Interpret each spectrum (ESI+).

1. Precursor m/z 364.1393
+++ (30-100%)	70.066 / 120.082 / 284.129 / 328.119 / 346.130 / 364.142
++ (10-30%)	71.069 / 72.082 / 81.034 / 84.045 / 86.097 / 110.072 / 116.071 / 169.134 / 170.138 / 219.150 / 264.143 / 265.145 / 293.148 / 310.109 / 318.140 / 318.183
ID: Best ion formula, uncertain: C18H22NO7+. Retention 7.9 min.
Fragment ions: m/z 70.066 C4H8N+ | m/z 72.082 C4H10N+ | m/z 81.034 C5H5O+ | m/z 84.045 C4H6NO+ | m/z 86.097 C5H12N+ | m/z 116.071 C5H10NO2+ | m/z 120.082 C8H10N+ | m/z 265.145 C15H21O4+ (loss of C3HNO3) | m/z 284.129 C17H18NO3+ (loss of CH4O4) | m/z 310.109 C18H16NO4+ (loss of 3 H2O) | m/z 328.119 C18H18NO5+ (loss of 2 H2O) | m/z 346.130 C18H20NO6+ (loss of H2O) | m/z 364.142 C18H22NO7+ (precursor)

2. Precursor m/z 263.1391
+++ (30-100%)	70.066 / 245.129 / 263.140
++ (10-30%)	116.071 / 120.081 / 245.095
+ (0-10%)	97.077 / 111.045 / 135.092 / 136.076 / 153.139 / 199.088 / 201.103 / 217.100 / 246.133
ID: Composition C14H19N2O3+; not identified further. Likely class: Carboxylic acids and derivatives. Retention 7.9 min.
Fragment ions: m/z 70.066 C4H8N+ | m/z 111.045 C6H7O2+ | m/z 116.071 C5H10NO2+ | m/z 120.081 C8H10N+ | m/z 201.103 C12H13N2O+ (loss of C2H6O2) | m/z 245.129 C14H17N2O2+ (loss of H2O) | m/z 263.140 C14H19N2O3+ (precursor)

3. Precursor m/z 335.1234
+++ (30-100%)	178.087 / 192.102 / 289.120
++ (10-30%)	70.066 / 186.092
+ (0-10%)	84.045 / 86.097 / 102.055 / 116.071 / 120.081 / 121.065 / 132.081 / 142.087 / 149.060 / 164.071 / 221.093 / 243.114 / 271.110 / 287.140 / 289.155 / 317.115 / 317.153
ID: C16H19N2O6+; most likely C16H18N2O6 as [M+H]+. No structure assigned. Retention 7.9 min.
Fragment ions: m/z 70.066 C4H8N+ | m/z 84.045 C4H6NO+ | m/z 116.071 C5H10NO2+ | m/z 120.081 C8H10N+ | m/z 121.065 C8H9O+ | m/z 132.081 C9H10N+ | m/z 178.087 C10H12NO2+ | m/z 186.092 C12H12NO+ | m/z 192.102 C11H14NO2+ | m/z 221.093 C11H13N2O3+ | m/z 243.114 C14H15N2O2+ (loss of C2H4O4) | m/z 271.110 C15H15N2O3+ (loss of CH2O2 + H2O) | m/z 289.120 C15H17N2O4+ (loss of CH2O2) | m/z 317.115 C16H17N2O5+ (loss of H2O)

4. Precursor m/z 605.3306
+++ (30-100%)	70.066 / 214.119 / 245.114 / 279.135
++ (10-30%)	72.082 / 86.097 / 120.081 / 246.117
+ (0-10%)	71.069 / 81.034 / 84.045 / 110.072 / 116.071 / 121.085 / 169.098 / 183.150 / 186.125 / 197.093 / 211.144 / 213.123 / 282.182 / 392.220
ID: C29H45N6O8+; most likely C29H44N6O8 as [M+H]+. No structure assigned. Likely class: Polypeptides. Retention 7.9 min.
Fragment ions: m/z 70.066 C4H8N+ | m/z 72.082 C4H10N+ | m/z 86.097 C5H12N+ | m/z 110.072 C5H8N3+ | m/z 116.071 C5H10NO2+ | m/z 120.081 C8H10N+ | m/z 197.093 C9H13N2O3+ | m/z 211.144 C11H19N2O2+ | m/z 214.119 C9H16N3O3+ | m/z 245.114 C10H17N2O5+ | m/z 279.135 C14H19N2O4+ | m/z 282.182 C14H24N3O3+

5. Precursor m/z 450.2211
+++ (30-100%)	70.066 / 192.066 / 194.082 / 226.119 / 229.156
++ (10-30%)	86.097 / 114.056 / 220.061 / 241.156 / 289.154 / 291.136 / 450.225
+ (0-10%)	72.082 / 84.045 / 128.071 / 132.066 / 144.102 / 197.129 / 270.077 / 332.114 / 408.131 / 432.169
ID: Composition C20H33N3NaO7+; not identified further. This ion alone may not settle the call. Retention 7.9 min.
Fragment ions: m/z 70.066 C4H8N+ | m/z 72.082 C4H10N+ | m/z 84.045 C4H6NO+ | m/z 86.097 C5H12N+ | m/z 114.056 C5H8NO2+ | m/z 128.071 C6H10NO2+ | m/z 132.066 C5H10NO3+ | m/z 144.102 C7H14NO2+ | m/z 192.066 C10H10NO3+ | m/z 194.082 C10H12NO3+ | m/z 197.129 C10H17N2O2+ | m/z 220.061 C11H10NO4+ | m/z 226.119 C10H16N3O3+ | m/z 229.156 C11H21N2O3+ | m/z 241.156 C12H21N2O3+ | m/z 289.154 C14H22N2NaO3+ | m/z 450.225 C20H33N3NaO7+ (precursor)

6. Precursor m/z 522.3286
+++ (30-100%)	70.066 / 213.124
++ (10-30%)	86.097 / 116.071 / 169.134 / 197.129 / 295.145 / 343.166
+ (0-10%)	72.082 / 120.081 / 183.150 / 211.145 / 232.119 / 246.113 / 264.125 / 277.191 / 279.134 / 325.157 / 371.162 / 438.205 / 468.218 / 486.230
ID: C26H44N5O6+; most likely C26H43N5O6 as [M+H]+. No structure assigned. Likely class: Polypeptides. Retention 7.9 min.
Fragment ions: m/z 70.066 C4H8N+ | m/z 72.082 C4H10N+ | m/z 86.097 C5H12N+ | m/z 116.071 C5H10NO2+ | m/z 120.081 C8H10N+ | m/z 169.134 C9H17N2O+ | m/z 183.150 C10H19N2O+ | m/z 197.129 C10H17N2O2+ | m/z 211.145 C11H19N2O2+ | m/z 213.124 C10H17N2O3+ | m/z 232.119 C10H18NO5+ | m/z 264.125 C15H14N5+

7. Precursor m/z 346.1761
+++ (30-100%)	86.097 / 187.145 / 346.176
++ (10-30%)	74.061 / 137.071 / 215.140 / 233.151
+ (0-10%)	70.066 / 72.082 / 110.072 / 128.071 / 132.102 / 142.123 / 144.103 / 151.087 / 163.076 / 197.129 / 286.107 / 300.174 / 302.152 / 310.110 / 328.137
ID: Best ion formula, uncertain: C18H24N3O4+. Retention 7.9 min.
Fragment ions: m/z 70.066 C4H8N+ | m/z 72.082 C4H10N+ | m/z 74.061 C3H8NO+ | m/z 86.097 C5H12N+ | m/z 110.072 C5H8N3+ | m/z 128.071 C6H10NO2+ | m/z 132.102 C6H14NO2+ | m/z 137.071 C7H9N2O+ | m/z 142.123 C8H16NO+ | m/z 144.103 C7H14NO2+ | m/z 151.087 C8H11N2O+ | m/z 163.076 C10H11O2+ | m/z 187.145 C9H19N2O2+ | m/z 197.129 C10H17N2O2+ | m/z 215.140 C10H19N2O3+ | m/z 302.152 C16H20N3O3+ (loss of C2H4O) | m/z 346.176 C18H24N3O4+ (precursor)

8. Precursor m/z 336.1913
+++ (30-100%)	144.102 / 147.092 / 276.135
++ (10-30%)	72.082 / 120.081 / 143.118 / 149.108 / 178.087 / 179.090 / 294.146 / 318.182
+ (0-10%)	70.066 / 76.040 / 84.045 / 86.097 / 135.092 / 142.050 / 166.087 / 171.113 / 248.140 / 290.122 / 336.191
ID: C17H26N3O4+; most likely C17H25N3O4 as [M+H]+. No structure assigned. Retention 7.9 min.
Fragment ions: m/z 70.066 C4H8N+ | m/z 72.082 C4H10N+ | m/z 76.040 C2H6NO2+ | m/z 84.045 C4H6NO+ | m/z 86.097 C5H12N+ | m/z 120.081 C8H10N+ | m/z 135.092 C8H11N2+ | m/z 142.050 C6H8NO3+ | m/z 143.118 C7H15N2O+ | m/z 144.102 C7H14NO2+ | m/z 147.092 C9H11N2+ | m/z 149.108 C9H13N2+ | m/z 166.087 C9H12NO2+ | m/z 171.113 C8H15N2O2+ | m/z 178.087 C10H12NO2+ | m/z 248.140 C13H18N3O2+ (loss of C4H8O2) | m/z 276.135 C14H18N3O3+ (loss of C3H8O) | m/z 294.146 C14H20N3O4+ (loss of C3H6) | m/z 318.182 C17H24N3O3+ (loss of H2O) | m/z 336.191 C17H26N3O4+ (precursor)

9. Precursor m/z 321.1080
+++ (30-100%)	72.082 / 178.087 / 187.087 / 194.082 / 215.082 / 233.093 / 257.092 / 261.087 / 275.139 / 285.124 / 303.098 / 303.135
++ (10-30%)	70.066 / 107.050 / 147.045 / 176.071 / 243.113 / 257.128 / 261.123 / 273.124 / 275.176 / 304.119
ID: Composition C15H17N2O6+; not identified further. Retention 7.9 min.
Fragment ions: m/z 70.066 C4H8N+ | m/z 72.082 C4H10N+ | m/z 107.050 C7H7O+ | m/z 147.045 C9H7O2+ | m/z 176.071 C10H10NO2+ | m/z 178.087 C10H12NO2+ | m/z 187.087 C11H11N2O+ | m/z 194.082 C10H12NO3+ | m/z 215.082 C12H11N2O2+ | m/z 233.093 C12H13N2O3+ (loss of C3H4O3)

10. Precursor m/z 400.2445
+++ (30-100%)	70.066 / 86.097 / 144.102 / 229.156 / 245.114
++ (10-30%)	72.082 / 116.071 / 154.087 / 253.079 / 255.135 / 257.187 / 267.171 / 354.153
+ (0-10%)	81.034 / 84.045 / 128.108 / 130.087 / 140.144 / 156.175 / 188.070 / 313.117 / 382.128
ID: C19H34N3O6+; most likely C19H33N3O6 as [M+H]+. No structure assigned. Retention 7.9 min.
Fragment ions: m/z 70.066 C4H8N+ | m/z 72.082 C4H10N+ | m/z 81.034 C5H5O+ | m/z 84.045 C4H6NO+ | m/z 86.097 C5H12N+ | m/z 116.071 C5H10NO2+ | m/z 128.108 C7H14NO+ | m/z 130.087 C6H12NO2+ | m/z 140.144 C9H18N+ | m/z 144.102 C7H14NO2+ | m/z 154.087 C8H12NO2+ | m/z 156.175 C10H22N+ | m/z 229.156 C11H21N2O3+ | m/z 245.114 C10H17N2O5+ | m/z 255.135 C12H19N2O4+ | m/z 257.187 C13H25N2O3+ | m/z 267.171 C14H23N2O3+

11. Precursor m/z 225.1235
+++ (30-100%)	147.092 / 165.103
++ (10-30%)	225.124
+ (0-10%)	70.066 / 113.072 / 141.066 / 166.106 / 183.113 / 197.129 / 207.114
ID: C11H17N2O3+; most likely C11H16N2O3 as [M+H]+. No structure assigned. Retention 8.0 min.
Fragment ions: m/z 147.092 C9H11N2+ (loss of C2H6O3) | m/z 165.103 C9H13N2O+ (loss of C2H4O2) | m/z 183.113 C9H15N2O2+ (loss of C2H2O) | m/z 207.114 C11H15N2O2+ (loss of H2O) | m/z 225.124 C11H17N2O3+ (precursor)

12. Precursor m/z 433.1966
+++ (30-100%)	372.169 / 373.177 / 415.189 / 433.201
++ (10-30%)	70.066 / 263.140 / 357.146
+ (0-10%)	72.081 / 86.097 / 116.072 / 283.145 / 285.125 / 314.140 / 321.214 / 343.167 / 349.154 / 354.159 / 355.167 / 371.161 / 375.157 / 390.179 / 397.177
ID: Best ion formula, uncertain: C22H29N2O7+. Retention 7.9 min.
Fragment ions: m/z 70.066 C4H8N+ | m/z 72.081 C4H10N+ | m/z 86.097 C5H12N+ | m/z 263.140 C14H19N2O3+ | m/z 283.145 C17H19N2O2+ | m/z 343.167 C19H23N2O4+ (loss of C3H6O3) | m/z 355.167 C20H23N2O4+ (loss of C2H6O3) | m/z 357.146 C19H21N2O5+ (loss of C3H8O2) | m/z 371.161 C20H23N2O5+ (loss of C2H6O2) | m/z 372.169 C20H24N2O5+• | m/z 373.177 C20H25N2O5+ (loss of C2H4O2) | m/z 375.157 C19H23N2O6+ (loss of C3H6O) | m/z 397.177 C22H25N2O5+ (loss of 2 H2O) | m/z 415.189 C22H27N2O6+ (loss of H2O) | m/z 433.201 C22H29N2O7+ (precursor)

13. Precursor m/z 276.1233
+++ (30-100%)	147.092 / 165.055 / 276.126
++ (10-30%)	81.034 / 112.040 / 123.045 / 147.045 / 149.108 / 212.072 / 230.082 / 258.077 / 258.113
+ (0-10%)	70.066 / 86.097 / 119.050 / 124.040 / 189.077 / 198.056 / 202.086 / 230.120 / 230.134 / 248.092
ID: Composition C15H18NO4+; not identified further. Possibly formed in the source. Retention 8.0 min.
Fragment ions: m/z 70.066 C4H8N+ | m/z 81.034 C5H5O+ | m/z 86.097 C5H12N+ | m/z 112.040 C5H6NO2+ | m/z 119.050 C8H7O+ | m/z 123.045 C7H7O2+ | m/z 124.040 C6H6NO2+ | m/z 147.045 C9H7O2+ | m/z 165.055 C9H9O3+ | m/z 198.056 C12H8NO2+ (loss of C3H10O2) | m/z 202.086 C12H12NO2+ (loss of C3H6O2) | m/z 212.072 C13H10NO2+ (loss of C2H8O2) | m/z 230.082 C13H12NO3+ (loss of C2H6O) | m/z 248.092 C13H14NO4+ (loss of C2H4) | m/z 258.113 C15H16NO3+ (loss of H2O) | m/z 276.126 C15H18NO4+ (precursor)

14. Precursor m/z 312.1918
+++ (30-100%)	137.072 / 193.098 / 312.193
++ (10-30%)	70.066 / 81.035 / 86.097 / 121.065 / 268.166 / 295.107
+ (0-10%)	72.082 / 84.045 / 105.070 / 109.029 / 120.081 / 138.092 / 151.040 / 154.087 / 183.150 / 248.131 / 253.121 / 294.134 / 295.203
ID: C15H26N3O4+; most likely C15H25N3O4 as [M+H]+. No structure assigned. Retention 7.9 min.
Fragment ions: m/z 70.066 C4H8N+ | m/z 72.082 C4H10N+ | m/z 81.035 C5H5O+ | m/z 84.045 C4H6NO+ | m/z 86.097 C5H12N+ | m/z 105.070 C8H9+ | m/z 109.029 C6H5O2+ | m/z 120.081 C8H10N+ | m/z 121.065 C8H9O+ | m/z 137.072 C7H9N2O+ | m/z 138.092 C8H12NO+ | m/z 151.040 C8H7O3+ | m/z 154.087 C8H12NO2+ | m/z 183.150 C10H19N2O+ | m/z 193.098 C10H13N2O2+ | m/z 268.166 C13H22N3O3+ (loss of C2H4O) | m/z 312.193 C15H26N3O4+ (precursor)

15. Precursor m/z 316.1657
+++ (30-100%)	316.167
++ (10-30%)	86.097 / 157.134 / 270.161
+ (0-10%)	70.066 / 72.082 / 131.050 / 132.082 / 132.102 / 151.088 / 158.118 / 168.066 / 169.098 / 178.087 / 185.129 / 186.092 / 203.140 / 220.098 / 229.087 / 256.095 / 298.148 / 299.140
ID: C17H22N3O3+; most likely C17H21N3O3 as [M+H]+. No structure assigned. Likely class: Carboxylic acids and derivatives. Retention 8.0 min.
Fragment ions: m/z 70.066 C4H8N+ | m/z 72.082 C4H10N+ | m/z 86.097 C5H12N+ | m/z 131.050 C9H7O+ | m/z 132.082 C9H10N+ | m/z 132.102 C6H14NO2+ | m/z 151.088 C8H11N2O+ | m/z 157.134 C8H17N2O+ | m/z 158.118 C8H16NO2+ | m/z 168.066 C8H10NO3+ | m/z 169.098 C8H13N2O2+ | m/z 178.087 C10H12NO2+ | m/z 185.129 C9H17N2O2+ | m/z 186.092 C12H12NO+ | m/z 220.098 C12H14NO3+ (loss of C5H8N2) | m/z 229.087 C14H13O3+ (loss of C3H9N3) | m/z 270.161 C16H20N3O+ (loss of CH2O2) | m/z 299.140 C17H19N2O3+ (loss of NH3) | m/z 316.167 C17H22N3O3+ (precursor)

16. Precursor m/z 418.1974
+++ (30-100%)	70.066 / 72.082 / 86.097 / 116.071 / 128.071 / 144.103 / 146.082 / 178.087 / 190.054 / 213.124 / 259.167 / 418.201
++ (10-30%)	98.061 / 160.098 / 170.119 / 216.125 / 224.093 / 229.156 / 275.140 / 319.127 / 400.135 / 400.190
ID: C21H28N3O6+; most likely C21H27N3O6 as [M+H]+. No structure assigned. Retention 8.0 min.
Fragment ions: m/z 70.066 C4H8N+ | m/z 72.082 C4H10N+ | m/z 86.097 C5H12N+ | m/z 98.061 C5H8NO+ | m/z 116.071 C5H10NO2+ | m/z 128.071 C6H10NO2+ | m/z 144.103 C7H14NO2+ | m/z 146.082 C6H12NO3+ | m/z 160.098 C7H14NO3+ | m/z 170.119 C9H16NO2+ | m/z 178.087 C10H12NO2+ | m/z 213.124 C10H17N2O3+ | m/z 216.125 C10H18NO4+ | m/z 224.093 C11H14NO4+ | m/z 229.156 C11H21N2O3+ | m/z 259.167 C12H23N2O4+ | m/z 275.140 C15H19N2O3+ | m/z 400.190 C21H26N3O5+ (loss of H2O) | m/z 418.201 C21H28N3O6+ (precursor)

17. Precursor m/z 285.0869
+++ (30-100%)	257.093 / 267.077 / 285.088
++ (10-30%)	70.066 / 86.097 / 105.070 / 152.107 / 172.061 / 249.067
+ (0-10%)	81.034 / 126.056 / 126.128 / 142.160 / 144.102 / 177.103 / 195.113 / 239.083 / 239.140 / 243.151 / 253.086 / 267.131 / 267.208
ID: Best ion formula, uncertain: C15H13N2O4+. Retention 7.9 min.
Fragment ions: m/z 81.034 C5H5O+ | m/z 105.070 C8H9+ | m/z 126.056 C6H8NO2+ | m/z 239.083 C14H11N2O2+ (loss of CH2O2) | m/z 249.067 C15H9N2O2+ (loss of 2 H2O) | m/z 257.093 C14H13N2O3+ (loss of CO) | m/z 267.077 C15H11N2O3+ (loss of H2O) | m/z 285.088 C15H13N2O4+ (precursor)

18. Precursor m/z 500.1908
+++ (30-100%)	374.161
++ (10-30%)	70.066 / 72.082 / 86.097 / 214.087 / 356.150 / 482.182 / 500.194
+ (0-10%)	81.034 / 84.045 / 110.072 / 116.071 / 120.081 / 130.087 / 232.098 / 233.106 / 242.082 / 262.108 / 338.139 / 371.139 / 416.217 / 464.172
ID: Best ion formula, uncertain: C26H30NO9+. Retention 7.9 min.
Fragment ions: m/z 70.066 C4H8N+ | m/z 72.082 C4H10N+ | m/z 81.034 C5H5O+ | m/z 84.045 C4H6NO+ | m/z 86.097 C5H12N+ | m/z 116.071 C5H10NO2+ | m/z 214.087 C13H12NO2+ | m/z 242.082 C14H12NO3+ | m/z 356.150 C20H22NO5+ | m/z 374.161 C20H24NO6+ | m/z 464.172 C26H26NO7+ (loss of 2 H2O) | m/z 482.182 C26H28NO8+ (loss of H2O) | m/z 500.194 C26H30NO9+ (precursor)

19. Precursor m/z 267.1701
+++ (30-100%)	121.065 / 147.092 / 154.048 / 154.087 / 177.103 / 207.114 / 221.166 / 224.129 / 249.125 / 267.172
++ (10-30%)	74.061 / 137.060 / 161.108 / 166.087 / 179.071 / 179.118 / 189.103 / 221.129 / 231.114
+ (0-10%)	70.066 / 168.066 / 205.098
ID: Composition C14H23N2O3+; not identified further. Retention 7.9 min.
Fragment ions: m/z 70.066 C4H8N+ | m/z 74.061 C3H8NO+ | m/z 121.065 C8H9O+ | m/z 137.060 C8H9O2+ | m/z 147.092 C9H11N2+ | m/z 154.087 C8H12NO2+ | m/z 161.108 C10H13N2+ | m/z 166.087 C9H12NO2+ | m/z 168.066 C8H10NO3+ (loss of C6H13N) | m/z 177.103 C10H13N2O+ (loss of C4H10O2) | m/z 179.071 C10H11O3+ (loss of C4H12N2) | m/z 179.118 C10H15N2O+ (loss of C4H8O2) | m/z 189.103 C11H13N2O+ (loss of C3H10O2) | m/z 205.098 C11H13N2O2+ (loss of C3H10O) | m/z 207.114 C11H15N2O2+ (loss of C3H8O) | m/z 221.129 C12H17N2O2+ (loss of C2H6O) | m/z 221.166 C13H21N2O+ (loss of CH2O2) | m/z 224.129 C12H18NO3+ (loss of C2H5N) | m/z 267.172 C14H23N2O3+ (precursor)

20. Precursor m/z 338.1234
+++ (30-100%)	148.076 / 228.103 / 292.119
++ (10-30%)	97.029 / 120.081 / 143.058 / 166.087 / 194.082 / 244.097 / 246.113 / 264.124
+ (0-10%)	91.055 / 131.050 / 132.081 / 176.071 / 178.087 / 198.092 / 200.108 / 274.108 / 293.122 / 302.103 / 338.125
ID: Composition C16H20NO7+; not identified further. Likely class: Carboxylic acids and derivatives. Retention 7.9 min.
Fragment ions: m/z 91.055 C7H7+ | m/z 97.029 C5H5O2+ | m/z 120.081 C8H10N+ | m/z 131.050 C9H7O+ | m/z 132.081 C9H10N+ | m/z 148.076 C9H10NO+ | m/z 166.087 C9H12NO2+ | m/z 176.071 C10H10NO2+ | m/z 178.087 C10H12NO2+ | m/z 194.082 C10H12NO3+ | m/z 198.092 C13H12NO+ | m/z 200.108 C13H14NO+ | m/z 228.103 C14H14NO2+ | m/z 244.097 C14H14NO3+ (loss of C2H6O4) | m/z 246.113 C14H16NO3+ (loss of C2H4O4) | m/z 264.124 C14H18NO4+ (loss of C2H2O3) | m/z 274.108 C15H16NO4+ (loss of CH2O2 + H2O) | m/z 292.119 C15H18NO5+ (loss of CH2O2) | m/z 302.103 C16H16NO5+ (loss of 2 H2O) | m/z 338.125 C16H20NO7+ (precursor)

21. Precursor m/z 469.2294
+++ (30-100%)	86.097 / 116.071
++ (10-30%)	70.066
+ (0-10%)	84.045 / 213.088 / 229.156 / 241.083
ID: Composition C21H33N4O8+; not identified further. Likely class: Polypeptides. Retention 7.9 min.
Fragment ions: m/z 70.066 C4H8N+ | m/z 86.097 C5H12N+ | m/z 116.071 C5H10NO2+ | m/z 229.156 C11H21N2O3+ | m/z 241.083 C10H13N2O5+

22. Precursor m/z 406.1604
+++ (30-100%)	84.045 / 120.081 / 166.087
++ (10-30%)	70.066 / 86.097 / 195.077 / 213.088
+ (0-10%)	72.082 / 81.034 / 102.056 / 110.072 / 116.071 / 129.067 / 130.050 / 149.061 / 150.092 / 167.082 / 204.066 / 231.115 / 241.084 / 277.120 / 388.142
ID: Composition C19H24N3O7+; not identified further. Retention 7.9 min.
Fragment ions: m/z 70.066 C4H8N+ | m/z 72.082 C4H10N+ | m/z 81.034 C5H5O+ | m/z 84.045 C4H6NO+ | m/z 86.097 C5H12N+ | m/z 102.056 C4H8NO2+ | m/z 110.072 C5H8N3+ | m/z 116.071 C5H10NO2+ | m/z 120.081 C8H10N+ | m/z 129.067 C5H9N2O2+ | m/z 130.050 C5H8NO3+ | m/z 149.061 C9H9O2+ | m/z 150.092 C9H12NO+ | m/z 166.087 C9H12NO2+ | m/z 167.082 C8H11N2O2+ | m/z 195.077 C9H11N2O3+ | m/z 204.066 C11H10NO3+ | m/z 213.088 C9H13N2O4+ | m/z 231.115 C13H15N2O2+ | m/z 241.084 C10H13N2O5+ | m/z 277.120 C14H17N2O4+

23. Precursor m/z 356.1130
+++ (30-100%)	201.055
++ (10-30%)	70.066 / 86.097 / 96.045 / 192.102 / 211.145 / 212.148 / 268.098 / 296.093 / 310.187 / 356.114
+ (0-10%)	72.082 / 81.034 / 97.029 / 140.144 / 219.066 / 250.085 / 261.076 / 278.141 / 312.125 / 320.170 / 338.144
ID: Formula C19H17NO6 ([M+H]+), rings plus double bonds: 12. No structure assigned. Retention 8.0 min.
Fragment ions: m/z 70.066 C4H8N+ | m/z 72.082 C4H10N+ | m/z 81.034 C5H5O+ | m/z 96.045 C5H6NO+ | m/z 97.029 C5H5O2+ | m/z 192.102 C11H14NO2+ | m/z 201.055 C12H9O3+ | m/z 219.066 C12H11O4+ | m/z 268.098 C16H14NO3+ (loss of C3H4O3) | m/z 296.093 C17H14NO4+ (loss of C2H4O2) | m/z 312.125 C18H18NO4+ (loss of CO2) | m/z 356.114 C19H18NO6+ (precursor)

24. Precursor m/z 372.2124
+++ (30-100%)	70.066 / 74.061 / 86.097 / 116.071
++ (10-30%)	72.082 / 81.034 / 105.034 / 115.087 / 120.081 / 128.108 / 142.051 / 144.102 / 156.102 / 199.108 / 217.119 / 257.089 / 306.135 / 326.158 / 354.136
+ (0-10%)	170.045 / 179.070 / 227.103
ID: C17H30N3O6+; most likely C17H29N3O6 as [M+H]+. No structure assigned. Likely class: Carboxylic acids and derivatives. Retention 7.9 min.
Fragment ions: m/z 70.066 C4H8N+ | m/z 72.082 C4H10N+ | m/z 74.061 C3H8NO+ | m/z 81.034 C5H5O+ | m/z 86.097 C5H12N+ | m/z 105.034 C7H5O+ | m/z 115.087 C5H11N2O+ | m/z 116.071 C5H10NO2+ | m/z 120.081 C8H10N+ | m/z 128.108 C7H14NO+ | m/z 142.051 C6H8NO3+ | m/z 144.102 C7H14NO2+ | m/z 156.102 C8H14NO2+ | m/z 170.045 C7H8NO4+ | m/z 179.070 C10H11O3+ | m/z 199.108 C9H15N2O3+ | m/z 217.119 C9H17N2O4+

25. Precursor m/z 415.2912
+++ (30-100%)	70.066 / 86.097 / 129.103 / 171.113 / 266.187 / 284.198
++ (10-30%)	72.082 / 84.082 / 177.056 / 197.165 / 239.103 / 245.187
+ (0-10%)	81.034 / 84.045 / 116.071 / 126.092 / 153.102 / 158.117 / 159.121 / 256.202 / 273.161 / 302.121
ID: C20H39N4O5+; most likely C20H38N4O5 as [M+H]+. No structure assigned. Retention 7.9 min.
Fragment ions: m/z 70.066 C4H8N+ | m/z 72.082 C4H10N+ | m/z 81.034 C5H5O+ | m/z 84.045 C4H6NO+ | m/z 84.082 C5H10N+ | m/z 86.097 C5H12N+ | m/z 116.071 C5H10NO2+ | m/z 126.092 C7H12NO+ | m/z 129.103 C6H13N2O+ | m/z 153.102 C8H13N2O+ | m/z 158.117 C8H16NO2+ | m/z 171.113 C8H15N2O2+ | m/z 177.056 C10H9O3+ | m/z 197.165 C11H21N2O+ | m/z 245.187 C12H25N2O3+ | m/z 256.202 C13H26N3O2+ | m/z 266.187 C14H24N3O2+ | m/z 284.198 C14H26N3O3+

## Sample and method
Source given for the study: cereal vinegar sediment (food)
Mass spectrometer: Q Exactive HF-X
Method: positive mode, HSS T3, Q Exactive HF-X
Extract: 80% methanol
Material: cereal vinegar sediment
Project: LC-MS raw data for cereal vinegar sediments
